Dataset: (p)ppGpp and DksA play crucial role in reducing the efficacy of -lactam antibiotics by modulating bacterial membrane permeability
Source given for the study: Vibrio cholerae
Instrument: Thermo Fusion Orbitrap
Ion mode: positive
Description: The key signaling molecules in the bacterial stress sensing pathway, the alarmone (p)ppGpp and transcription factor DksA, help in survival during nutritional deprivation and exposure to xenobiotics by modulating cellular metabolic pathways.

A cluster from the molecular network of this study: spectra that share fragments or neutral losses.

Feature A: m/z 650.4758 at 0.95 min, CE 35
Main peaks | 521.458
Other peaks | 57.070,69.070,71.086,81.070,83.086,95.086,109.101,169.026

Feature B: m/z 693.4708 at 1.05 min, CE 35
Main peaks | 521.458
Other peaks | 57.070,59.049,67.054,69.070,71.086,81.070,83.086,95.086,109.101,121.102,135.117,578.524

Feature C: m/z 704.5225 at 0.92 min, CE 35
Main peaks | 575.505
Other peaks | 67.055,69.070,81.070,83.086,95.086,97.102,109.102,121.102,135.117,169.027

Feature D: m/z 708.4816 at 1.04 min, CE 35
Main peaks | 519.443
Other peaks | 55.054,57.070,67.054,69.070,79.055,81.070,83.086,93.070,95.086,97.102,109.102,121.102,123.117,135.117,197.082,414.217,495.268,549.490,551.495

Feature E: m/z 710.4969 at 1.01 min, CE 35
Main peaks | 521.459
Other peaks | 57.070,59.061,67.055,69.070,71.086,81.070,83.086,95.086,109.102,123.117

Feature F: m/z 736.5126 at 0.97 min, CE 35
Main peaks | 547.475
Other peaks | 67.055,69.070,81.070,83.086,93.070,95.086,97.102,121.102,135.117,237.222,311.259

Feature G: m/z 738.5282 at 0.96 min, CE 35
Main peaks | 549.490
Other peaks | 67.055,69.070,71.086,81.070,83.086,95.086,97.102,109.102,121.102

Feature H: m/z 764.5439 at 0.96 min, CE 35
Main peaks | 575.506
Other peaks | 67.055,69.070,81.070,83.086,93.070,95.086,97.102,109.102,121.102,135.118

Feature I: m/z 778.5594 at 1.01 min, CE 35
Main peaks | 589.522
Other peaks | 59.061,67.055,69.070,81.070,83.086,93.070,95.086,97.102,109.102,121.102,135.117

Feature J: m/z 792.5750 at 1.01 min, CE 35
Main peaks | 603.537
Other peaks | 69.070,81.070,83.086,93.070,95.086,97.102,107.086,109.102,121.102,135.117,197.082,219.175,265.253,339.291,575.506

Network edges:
I = F +C3H6 (42.047)
I = E +C5H8 (68.062)
J = I +CH2 (14.016)
I = D +C5H10 (70.078)
H = F +C2H4 (28.031)
G = F +H2 (2.016)
E = A +C2H4O2 (60.021)
E = B +H3N (17.026)
H = C +C2H4O2 (60.021)

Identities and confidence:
I: Fragments are those of a phosphatidylglycerol (or its isomer BMP). Mass fits PG 35:2, C41H77O10P, as [M+NH4]+.
F: Fragment formulas: 547.475 C35H63O4+, 95.086 C7H11+, 81.070 C6H9+, 69.070 C5H9+. PG 32:2, C38H71O10P, [M+NH4]+; phosphatidylglycerol (or its isomer BMP) by its class-specific fragments.
E: [M+NH4]+ of PG 30:1, C36H69O10P (rule-based lipid annotation).
J: Fragments are those of a phosphatidylglycerol (or its isomer BMP). Mass fits PG 36:2, C42H79O10P, as [M+NH4]+.
D: [M+NH4]+ of PG 30:2, C36H67O10P (rule-based lipid annotation).
H: phosphatidylglycerol (or its isomer BMP); PG 34:2; C40H75O10P; [M+NH4]+. Only the total of carbons and double bonds is known.
G: phosphatidylglycerol (or its isomer BMP); PG 32:1; C38H73O10P; [M+NH4]+.
A: Ion formula C34H69NO8P+; adduct and structure open. Class: Glycerophospholipids.
B: Ion C36H70O10P+, likely [M+H]+ of C36H69O10P; structure open. Class: Glycerophospholipids.
C: Main product ions: 575.505 C37H67O4+, 95.086 C7H11+, 81.070 C6H9+, 69.070 C5H9+. Ion formula C38H75NO8P+; adduct and structure open.
